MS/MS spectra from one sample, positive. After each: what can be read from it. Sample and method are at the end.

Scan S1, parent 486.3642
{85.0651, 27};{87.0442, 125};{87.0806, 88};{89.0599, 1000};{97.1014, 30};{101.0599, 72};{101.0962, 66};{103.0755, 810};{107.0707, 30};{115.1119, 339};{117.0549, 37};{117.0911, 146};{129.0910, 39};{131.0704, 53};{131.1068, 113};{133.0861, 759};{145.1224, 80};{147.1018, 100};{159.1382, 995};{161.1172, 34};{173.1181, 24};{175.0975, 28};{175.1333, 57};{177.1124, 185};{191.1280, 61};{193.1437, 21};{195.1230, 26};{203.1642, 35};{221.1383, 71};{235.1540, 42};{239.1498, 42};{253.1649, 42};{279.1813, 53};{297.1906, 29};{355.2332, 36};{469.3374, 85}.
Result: Likely formula C23H48O9 ([M+NH4]+, ion C23H52NO9+). Likely class: Organooxygen compounds. Observed at 491 s.
Annotated peaks: 87.0442: C4H7O2+; 87.0806: C5H11O+; 89.0599: C4H9O2+; 101.0599: C5H9O2+; 101.0962: C6H13O+; 103.0755: C5H11O2+; 115.1119: C7H15O+; 117.0911: C6H13O2+; 131.0704: C6H11O3+; 131.1068: C7H15O2+; 145.1224: C8H17O2+; 147.1018: C7H15O3+; 159.1382: C9H19O2+; 175.1333: C9H19O3+; 177.1124: C8H17O4+; 191.1280: C9H19O4+; 221.1383: C10H21O5+; 235.1540: C11H23O5+; 239.1498: C10H23O6+; 253.1649: C11H25O6+; 469.3374: C23H49O9+ (NH3 lost)

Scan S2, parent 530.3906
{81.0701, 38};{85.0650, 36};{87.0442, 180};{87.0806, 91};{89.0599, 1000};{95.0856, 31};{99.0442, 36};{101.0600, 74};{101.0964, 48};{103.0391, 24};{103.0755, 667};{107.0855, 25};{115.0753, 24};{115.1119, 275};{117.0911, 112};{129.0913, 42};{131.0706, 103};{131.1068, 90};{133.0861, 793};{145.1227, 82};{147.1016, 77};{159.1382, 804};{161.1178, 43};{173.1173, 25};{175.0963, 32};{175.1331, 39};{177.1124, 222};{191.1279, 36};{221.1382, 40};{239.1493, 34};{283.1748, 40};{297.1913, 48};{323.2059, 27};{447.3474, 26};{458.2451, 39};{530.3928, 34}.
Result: Likely formula C25H52O10 ([M+NH4]+, ion C25H56NO10+). Likely class: Organooxygen compounds. Observed at 493 s.
Annotated peaks: 87.0442: C4H7O2+; 87.0806: C5H11O+; 89.0599: C4H9O2+; 101.0600: C5H9O2+; 101.0964: C6H13O+; 103.0755: C5H11O2+; 115.1119: C7H15O+; 117.0911: C6H13O2+; 129.0913: C7H13O2+; 131.0706: C6H11O3+; 131.1068: C7H15O2+; 145.1227: C8H17O2+; 147.1016: C7H15O3+; 159.1382: C9H19O2+; 161.1178: C8H17O3+; 177.1124: C8H17O4+; 221.1382: C10H21O5+; 297.1913: C13H29O7+; 530.3928: precursor

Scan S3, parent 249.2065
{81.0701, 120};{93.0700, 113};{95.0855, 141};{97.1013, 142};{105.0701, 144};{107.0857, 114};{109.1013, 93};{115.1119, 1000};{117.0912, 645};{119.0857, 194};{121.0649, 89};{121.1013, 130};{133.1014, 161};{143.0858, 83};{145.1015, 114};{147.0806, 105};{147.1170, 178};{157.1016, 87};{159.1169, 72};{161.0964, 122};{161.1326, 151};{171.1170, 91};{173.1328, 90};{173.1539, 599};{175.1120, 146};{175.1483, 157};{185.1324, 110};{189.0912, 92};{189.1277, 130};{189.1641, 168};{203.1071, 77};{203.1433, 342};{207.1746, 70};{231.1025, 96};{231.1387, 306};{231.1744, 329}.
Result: Likely formula C13H28O4 ([M+H]+, ion C13H29O4+). Likely class: Organooxygen compounds. Observed at 496 s.
Annotated peaks: 81.0701: C6H9+; 93.0700: C7H9+; 95.0855: C7H11+; 97.1013: C7H13+; 105.0701: C8H9+; 107.0857: C8H11+; 109.1013: C8H13+; 115.1119: C7H15O+; 117.0912: C6H13O2+; 119.0857: C9H11+; 121.1013: C9H13+; 147.1170: C11H15+; 161.1326: C12H17+ (CH12O4 lost); 173.1539: C10H21O2+ (C3H8O2 lost)

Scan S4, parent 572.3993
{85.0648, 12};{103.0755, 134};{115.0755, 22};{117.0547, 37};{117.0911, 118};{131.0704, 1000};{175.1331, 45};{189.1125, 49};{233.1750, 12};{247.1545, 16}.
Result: Likely formula C27H54O11 ([M+NH4]+, ion C27H58NO11+). Observed at 508 s.
Ranked candidates for C27H54O11 [M+NH4]+: CC(O)COC(C)COC(C)COC(C)COC(C)COC(C)COC(C)COC(C)COC(C)C(=O)O (in silico) 0.21; CC(O)COC(C)COC(C)COC(C)C(=O)OC(C)COC(C)COC(C)COC(C)COC(C)CO 0.06; CC(O)COC(C)COC(C)COC(C)COC(C)COC(C)COC(C)COC(C)COCCC(=O)O 0.04; something else 0.69
Annotated peaks: 103.0755: C5H11O2+; 117.0911: C6H13O2+; 131.0704: C6H11O3+; 175.1331: C9H19O3+; 189.1125: C9H17O4+

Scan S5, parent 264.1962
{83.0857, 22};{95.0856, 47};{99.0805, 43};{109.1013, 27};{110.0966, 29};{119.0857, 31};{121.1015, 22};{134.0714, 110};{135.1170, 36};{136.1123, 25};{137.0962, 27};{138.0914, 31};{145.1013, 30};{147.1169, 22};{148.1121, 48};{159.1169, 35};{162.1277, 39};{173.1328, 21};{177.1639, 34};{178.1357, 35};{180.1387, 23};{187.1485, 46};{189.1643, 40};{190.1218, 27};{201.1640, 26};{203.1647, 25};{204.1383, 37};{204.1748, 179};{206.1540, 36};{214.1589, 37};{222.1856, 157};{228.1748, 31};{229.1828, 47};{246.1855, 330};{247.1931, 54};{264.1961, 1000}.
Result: Ion formula C16H26NO2+; adduct and structure open. Observed at 518 s.
Annotated peaks: 83.0857: C6H11+; 95.0856: C7H11+; 99.0805: C6H11O+; 109.1013: C8H13+; 110.0966: C7H12N+; 119.0857: C9H11+; 121.1015: C9H13+; 135.1170: C10H15+; 136.1123: C9H14N+; 137.0962: C9H13O+; 138.0914: C8H12NO+; 145.1013: C11H13+; 147.1169: C11H15+; 148.1121: C10H14N+; 159.1169: C12H15+; 162.1277: C11H16N+; 173.1328: C13H17+ (C3H9NO2 lost); 177.1639: C13H21+ (C3H5NO2 lost); 178.1357: C12H18O+•; 180.1387: C11H18NO+ (C5H8O lost); 187.1485: C14H19+ (C2H7NO2 lost); 189.1643: C14H21+ (C2H5NO2 lost); 201.1640: C15H21+ (CH5NO2 lost); 204.1383: C13H18NO+ (C3H8O lost); 204.1748: C14H22N+ (C2H4O2 lost); 206.1540: C13H20NO+ (C3H6O lost); 214.1589: C15H20N+ (CH6O2 lost); 222.1856: C14H24NO+ (C2H2O lost); 228.1748: C16H22N+ (2 H2O lost); 229.1828: C16H23N+•; 246.1855: C16H24NO+ (H2O lost); 247.1931: C16H25NO+•; 264.1961: precursor

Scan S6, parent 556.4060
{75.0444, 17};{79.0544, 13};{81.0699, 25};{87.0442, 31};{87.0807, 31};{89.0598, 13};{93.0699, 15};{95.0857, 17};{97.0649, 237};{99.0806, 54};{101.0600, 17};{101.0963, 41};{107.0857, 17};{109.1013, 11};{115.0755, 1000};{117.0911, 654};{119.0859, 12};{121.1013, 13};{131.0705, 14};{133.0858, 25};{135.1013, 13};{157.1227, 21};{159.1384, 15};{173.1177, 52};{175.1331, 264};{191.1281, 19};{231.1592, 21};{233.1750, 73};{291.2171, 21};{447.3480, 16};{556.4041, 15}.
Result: Likely formula C27H54O10 ([M+NH4]+, ion C27H58NO10+). Observed at 520 s.
Annotated peaks: 97.0649: C6H9O+; 99.0806: C6H11O+; 101.0963: C6H13O+; 115.0755: C6H11O2+; 117.0911: C6H13O2+; 173.1177: C9H17O3+; 175.1331: C9H19O3+; 233.1750: C12H25O4+; 556.4041: precursor

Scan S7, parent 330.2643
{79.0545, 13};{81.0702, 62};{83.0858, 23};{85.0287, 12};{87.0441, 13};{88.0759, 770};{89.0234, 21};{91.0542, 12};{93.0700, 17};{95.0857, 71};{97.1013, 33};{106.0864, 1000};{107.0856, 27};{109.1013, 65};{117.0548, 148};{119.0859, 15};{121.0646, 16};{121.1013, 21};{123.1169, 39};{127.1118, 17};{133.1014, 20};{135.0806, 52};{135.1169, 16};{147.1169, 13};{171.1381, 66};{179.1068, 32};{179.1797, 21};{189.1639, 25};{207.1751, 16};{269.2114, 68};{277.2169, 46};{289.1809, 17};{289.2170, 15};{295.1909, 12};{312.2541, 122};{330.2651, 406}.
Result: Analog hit: a known compound | O=C(CCCCCCCCCO)N(CCO)CCO | [M+H]+ | delta +54.0470 | +C4H6. (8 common, 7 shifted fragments) Formula C18H35NO4, [M+H]+. Treat the relationship as a lead only. Observed at 520 s.
Annotated peaks: 79.0545: C6H7+; 81.0702: C6H9+; 83.0858: C6H11+; 88.0759: C4H10NO+; 91.0542: C7H7+; 93.0700: C7H9+; 95.0857: C7H11+; 97.1013: C7H13+; 106.0864: C4H12NO2+; 107.0856: C8H11+; 109.1013: C8H13+; 121.1013: C9H13+; 123.1169: C9H15+; 135.1169: C10H15+; 147.1169: C11H15+; 269.2114: C16H29O3+ (C2H7NO lost); 312.2541: C18H34NO3+ (H2O lost); 330.2651: precursor

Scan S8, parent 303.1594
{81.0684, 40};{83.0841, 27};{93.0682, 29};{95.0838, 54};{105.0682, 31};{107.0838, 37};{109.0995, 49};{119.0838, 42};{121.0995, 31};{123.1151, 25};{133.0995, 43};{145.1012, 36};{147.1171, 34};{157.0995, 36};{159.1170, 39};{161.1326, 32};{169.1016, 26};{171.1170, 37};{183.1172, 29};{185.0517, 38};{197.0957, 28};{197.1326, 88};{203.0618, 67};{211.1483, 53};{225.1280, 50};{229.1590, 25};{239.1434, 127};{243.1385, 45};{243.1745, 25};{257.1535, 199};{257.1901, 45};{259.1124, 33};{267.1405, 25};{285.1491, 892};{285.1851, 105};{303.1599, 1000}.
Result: Ion formula C18H23O4+; adduct and structure open. Observed at 521 s.
Annotated peaks: 145.1012: C11H13+; 159.1170: C12H15+; 171.1170: C13H15+; 197.1326: C15H17+; 211.1483: C16H19+ (C2H4O4 lost); 225.1280: C16H17O+ (C2H6O3 lost); 239.1434: C17H19O+ (CH2O2 + H2O lost); 243.1385: C16H19O2+ (C2H4O2 lost); 257.1535: C17H21O2+ (CH2O2 lost); 285.1491: C18H21O3+ (H2O lost); 303.1599: precursor

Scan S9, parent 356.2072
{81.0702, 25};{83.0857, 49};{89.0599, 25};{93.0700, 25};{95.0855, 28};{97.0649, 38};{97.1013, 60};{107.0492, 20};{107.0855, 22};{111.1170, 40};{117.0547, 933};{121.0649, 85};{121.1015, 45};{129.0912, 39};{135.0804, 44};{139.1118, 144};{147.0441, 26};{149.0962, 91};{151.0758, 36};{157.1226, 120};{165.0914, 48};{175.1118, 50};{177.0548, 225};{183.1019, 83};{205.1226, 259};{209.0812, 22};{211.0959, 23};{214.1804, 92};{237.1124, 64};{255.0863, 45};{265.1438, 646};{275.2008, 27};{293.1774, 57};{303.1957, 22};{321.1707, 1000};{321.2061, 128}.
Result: Likely formula C18H26O6 ([M+NH4]+, ion C18H30NO6+). Observed at 521 s.
Annotated peaks: 83.0857: C6H11+; 97.1013: C7H13+; 117.0547: C5H9O3+; 121.0649: C8H9O+; 121.1015: C9H13+; 135.0804: C9H11O+; 139.1118: C9H15O+; 149.0962: C10H13O+; 157.1226: C9H17O2+; 165.0914: C10H13O2+; 175.1118: C12H15O+; 177.0548: C10H9O3+; 183.1019: C10H15O3+; 205.1226: C13H17O2+; 214.1804: C12H24NO2+; 237.1124: C13H17O4+; 255.0863: C12H15O6+; 265.1438: C15H21O4+ (C3H9NO2 lost); 321.1707: C18H25O5+ (H2O + NH3 lost)

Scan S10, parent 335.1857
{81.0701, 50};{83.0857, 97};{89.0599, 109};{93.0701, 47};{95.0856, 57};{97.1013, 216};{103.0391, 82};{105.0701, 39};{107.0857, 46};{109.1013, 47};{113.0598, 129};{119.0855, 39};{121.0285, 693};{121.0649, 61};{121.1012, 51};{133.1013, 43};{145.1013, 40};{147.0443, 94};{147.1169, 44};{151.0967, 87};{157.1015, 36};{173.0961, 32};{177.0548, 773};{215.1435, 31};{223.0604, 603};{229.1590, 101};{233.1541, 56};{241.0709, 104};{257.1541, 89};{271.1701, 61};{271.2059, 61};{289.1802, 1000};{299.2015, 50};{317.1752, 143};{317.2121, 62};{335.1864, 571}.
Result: Ion formula C19H27O5+; adduct and structure open. Observed at 521 s.
Annotated peaks: 81.0701: C6H9+; 83.0857: C6H11+; 93.0701: C7H9+; 95.0856: C7H11+; 97.1013: C7H13+; 103.0391: C4H7O3+; 107.0857: C8H11+; 109.1013: C8H13+; 113.0598: C6H9O2+; 121.0285: C7H5O2+; 121.0649: C8H9O+; 121.1012: C9H13+; 145.1013: C11H13+; 147.0443: C9H7O2+; 147.1169: C11H15+; 151.0967: C6H15O4+; 177.0548: C10H9O3+; 223.0604: C11H11O5+; 229.1590: C16H21O+; 233.1541: C15H21O2+; 257.1541: C17H21O2+ (C2H6O3 lost); 271.1701: C18H23O2+ (CH2O2 + H2O lost); 289.1802: C18H25O3+ (CH2O2 lost); 317.1752: C19H25O4+ (H2O lost); 335.1864: precursor

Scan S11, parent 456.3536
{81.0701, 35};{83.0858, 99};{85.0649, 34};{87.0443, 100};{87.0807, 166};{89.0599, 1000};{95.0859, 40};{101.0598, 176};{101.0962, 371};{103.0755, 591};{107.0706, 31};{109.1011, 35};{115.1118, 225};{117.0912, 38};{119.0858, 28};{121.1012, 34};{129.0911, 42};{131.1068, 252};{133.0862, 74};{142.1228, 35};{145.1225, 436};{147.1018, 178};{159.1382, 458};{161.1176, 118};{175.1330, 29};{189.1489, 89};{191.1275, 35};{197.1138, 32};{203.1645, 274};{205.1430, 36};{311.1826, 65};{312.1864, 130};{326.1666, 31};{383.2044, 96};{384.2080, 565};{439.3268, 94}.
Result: Likely formula C22H46O8 ([M+NH4]+, ion C22H50NO8+). Observed at 522 s.
Annotated peaks: 83.0858: C6H11+; 87.0443: C4H7O2+; 87.0807: C5H11O+; 89.0599: C4H9O2+; 95.0859: C7H11+; 101.0598: C5H9O2+; 101.0962: C6H13O+; 103.0755: C5H11O2+; 115.1118: C7H15O+; 129.0911: C7H13O2+; 131.1068: C7H15O2+; 145.1225: C8H17O2+; 147.1018: C7H15O3+; 159.1382: C9H19O2+; 161.1176: C8H17O3+; 189.1489: C10H21O3+; 203.1645: C11H23O3+; 439.3268: C22H47O8+ (NH3 lost)

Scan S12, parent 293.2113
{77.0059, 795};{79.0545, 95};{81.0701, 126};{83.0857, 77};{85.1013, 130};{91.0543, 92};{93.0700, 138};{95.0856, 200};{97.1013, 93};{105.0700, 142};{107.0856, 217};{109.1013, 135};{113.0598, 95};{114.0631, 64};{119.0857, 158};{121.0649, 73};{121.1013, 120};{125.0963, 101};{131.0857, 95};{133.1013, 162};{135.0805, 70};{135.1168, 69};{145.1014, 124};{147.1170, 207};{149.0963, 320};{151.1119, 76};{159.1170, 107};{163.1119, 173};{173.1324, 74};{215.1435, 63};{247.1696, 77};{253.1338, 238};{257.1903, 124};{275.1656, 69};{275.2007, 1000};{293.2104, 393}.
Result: Ion formula C18H29O3+; adduct and structure open. Observed at 523 s.
Annotated peaks: 79.0545: C6H7+; 81.0701: C6H9+; 83.0857: C6H11+; 85.1013: C6H13+; 91.0543: C7H7+; 93.0700: C7H9+; 95.0856: C7H11+; 97.1013: C7H13+; 105.0700: C8H9+; 107.0856: C8H11+; 109.1013: C8H13+; 113.0598: C6H9O2+; 119.0857: C9H11+; 121.0649: C8H9O+; 121.1013: C9H13+; 125.0963: C8H13O+; 131.0857: C10H11+; 135.0805: C9H11O+; 135.1168: C10H15+; 145.1014: C11H13+; 147.1170: C11H15+; 149.0963: C10H13O+; 151.1119: C10H15O+; 159.1170: C12H15+; 163.1119: C11H15O+; 173.1324: C13H17+; 215.1435: C15H19O+ (C3H10O2 lost); 247.1696: C16H23O2+ (C2H6O lost); 257.1903: C18H25O+ (2 H2O lost); 275.2007: C18H27O2+ (H2O lost); 293.2104: precursor

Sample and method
Source given for the study: environmental samples
Mass spectrometer: Q Exactive
Sample: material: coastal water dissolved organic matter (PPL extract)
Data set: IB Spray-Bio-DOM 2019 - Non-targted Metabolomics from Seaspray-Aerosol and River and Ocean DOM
